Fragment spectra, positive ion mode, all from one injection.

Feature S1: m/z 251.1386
251.1386 [100](precursor) 234.1124 [9](C13H16NO3+ loss of NH3) 234.0764 [2] 233.1290 [21](C13H17N2O2+ loss of H2O) 216.1012 [2](C13H14NO2+ loss of H2O + NH3) 206.1178 [15](C12H16NO2+ loss of CH3NO) 205.1357 [2] 192.1021 [4](C11H14NO2+ loss of C2H5NO) 191.1066 [3](C12H15O2+ loss of CH4N2O) 190.1223 [4](C12H16NO+ loss of CH3NO2) 188.1069 [4](C12H14NO+ loss of CH5NO2) 178.1229 [3](C11H16NO+ loss of C2H3NO2) 164.1072 [4](C10H14NO+ loss of C3H5NO2) 136.0756 [3](C8H10NO+) 124.0758 [9](C7H10NO+) 110.0599 [1](C6H8NO+) 107.0857 [2](C8H11+) 98.0600 [1](C5H8NO+)
Result: Composition C13H19N2O3+; not identified further. Eluted at 3.2 min.

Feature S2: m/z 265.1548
265.1552 [100](precursor) 248.1279 [5](C14H18NO3+ loss of NH3) 247.1447 [24](C14H19N2O2+ loss of H2O) 247.1079 [4] 230.1180 [3](C14H16NO2+ loss of H2O + NH3) 220.1331 [4](C13H18NO2+ loss of CH3NO) 220.0970 [3](C12H14NO3+ loss of C2H7N) 204.1388 [8](C13H18NO+ loss of CH3NO2) 202.1226 [5](C13H16NO+ loss of CH5NO2) 178.0862 [3](C10H12NO2+ loss of C4H9NO) 165.1021 [3](C9H13N2O+) 164.1069 [3](C10H14NO+) 162.0914 [10](C10H12NO+) 150.0916 [4](C9H12NO+) 138.0914 [3](C8H12NO+) 124.0756 [3](C7H10NO+) 121.1013 [3](C9H13+) 119.0855 [3](C9H11+)
Result: Composition C14H21N2O3+; not identified further. Eluted at 3.2 min.

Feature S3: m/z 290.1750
290.1751 [100](precursor) 273.1235 [4] 272.1638 [10](C17H22NO2+ loss of H2O) 272.1357 [2] 254.1543 [1](C17H20NO+ loss of 2 H2O) 245.1286 [2] 244.1696 [1](C16H22NO+ loss of CH2O2) 244.1341 [1](C15H18NO2+ loss of C2H6O) 237.1127 [1] 231.1128 [1] 228.1755 [1](C16H22N+ loss of CH2O3) 227.1073 [1](C15H15O2+ loss of C2H9NO) 212.1432 [1](C15H18N+ loss of C2H6O3) 202.1225 [1](C13H16NO+ loss of C4H8O2) 172.1123 [1](C12H14N+) 122.0610 [1](C7H8NO+)
Result: Composition C17H24NO3+; not identified further. Eluted at 3.2 min.

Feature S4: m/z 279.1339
279.1335 [100](precursor) 262.1068 [13](C14H16NO4+ loss of NH3) 261.1627 [10] 261.1233 [35](C14H17N2O3+ loss of H2O) 251.1393 [8](C13H19N2O3+ loss of CO) 234.1126 [22](C13H16NO3+ loss of CH3NO) 233.1280 [6](C13H17N2O2+ loss of CH2O2) 218.1176 [5](C13H16NO2+ loss of CH3NO2) 206.1177 [12](C12H16NO2+ loss of C2H3NO2) 192.1024 [6](C11H14NO2+ loss of C3H5NO2) 191.1061 [5](C12H15O2+ loss of C2H4N2O2) 188.1068 [5](C12H14NO+ loss of C2H5NO3) 174.0915 [5](C11H12NO+) 150.0914 [9](C9H12NO+) 150.0662 [5] 149.0238 [9](C8H5O3+) 147.0917 [7](C9H11N2+) 124.0760 [8](C7H10NO+)
Result: Tentative composition C14H19N2O4+. Eluted at 3.2 min.

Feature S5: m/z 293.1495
293.1495 [100](precursor) 276.1229 [7](C15H18NO4+ loss of NH3) 276.0866 [2] 275.1394 [20](C15H19N2O3+ loss of H2O) 258.1121 [3](C15H16NO3+ loss of H2O + NH3) 249.1593 [2](C14H21N2O2+ loss of CO2) 248.1263 [4] 247.1449 [4](C14H19N2O2+ loss of CH2O2) 231.1492 [19](C14H19N2O+ loss of CH2O3) 230.1184 [2](C14H16NO2+ loss of CH5NO2) 227.1178 [3](C14H15N2O+ loss of CH6O3) 202.1222 [3](C13H16NO+ loss of C2H5NO3) 162.0913 [2](C10H12NO+) 152.0705 [6](C8H10NO2+) 150.0914 [13](C9H12NO+) 138.0913 [3](C8H12NO+) 136.0758 [2](C8H10NO+) 124.0757 [5](C7H10NO+)
Result: C15H21N2O4+; most likely C15H20N2O4 as [M+H]+. No structure assigned. Eluted at 3.3 min.
Possible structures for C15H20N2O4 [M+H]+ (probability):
- Epiderstatin, CC1CC(C)C(O)=NC1=CC(=O)CC1CC(=O)N=C(O)C1, p=11%
- Bripiodionen, CC(C)C1OC(=C2C(=O)C(CC(N)=O)N=C2O)C=CC1C, p=6%
- other, p=83%

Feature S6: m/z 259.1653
241.1556 [12](C12H21N2O3+ loss of H2O) 241.0963 [9] 215.1188 [4] 214.1439 [100](C11H20NO3+ loss of CH3NO) 196.1332 [45](C11H18NO2+ loss of CH5NO2) 186.1485 [15](C10H20NO2+ loss of C2H3NO2) 168.1383 [16](C10H18NO+ loss of C2H5NO3) 160.0969 [34](C7H14NO3+ loss of C5H9NO) 159.1135 [4] 140.0703 [4] 128.0706 [12](C6H10NO2+) 114.0914 [33](C6H12NO+) 112.0758 [4] 111.0440 [9](C6H7O2+) 100.1121 [17](C6H14N+) 100.0758 [4] 86.0966 [49](C5H12N+)
Result: C12H23N2O4+; most likely C12H22N2O4 as [M+H]+. No structure assigned. Eluted at 3.2 min.

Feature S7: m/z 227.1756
227.1753 [46](precursor) 209.1649 [32](C12H21N2O+ loss of H2O) 100.1121 [100](C6H14N+) 83.0856 [4](C6H11+)
Result: Composition C12H23N2O2+; not identified further. Eluted at 3.2 min.

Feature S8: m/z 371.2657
371.2672 [21](precursor) 354.2388 [25](C18H32N3O4+ loss of NH3) 244.2023 [14](C12H26N3O2+) 241.1553 [8](C12H21N2O3+) 227.1756 [100](C12H23N2O2+) 224.1286 [4] 131.1177 [6](C6H15N2O+) 128.0708 [13](C6H10NO2+) 114.0914 [84](C6H12NO+) 100.0758 [3] 96.0807 [5](C6H10N+)
Result: C18H35N4O4+; most likely C18H34N4O4 as [M+H]+. No structure assigned. Likely class: Fatty Acyls. Eluted at 3.2 min.
Possible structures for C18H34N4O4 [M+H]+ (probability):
- NC(=O)CCCCCNC(=O)CCCCCNC(=O)CCCCC(N)=O (in silico), p=22%
- other, p=78%

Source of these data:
Source given for the study: environmental samples
Acquired on: Q Exactive
Study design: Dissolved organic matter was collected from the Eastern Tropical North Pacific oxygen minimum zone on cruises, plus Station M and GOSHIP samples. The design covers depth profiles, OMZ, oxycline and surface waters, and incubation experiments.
Extract: solid phase extraction (PPL), methanol
Method: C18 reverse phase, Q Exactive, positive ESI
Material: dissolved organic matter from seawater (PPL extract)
Dataset: Lab ETNP 2017 and 2018
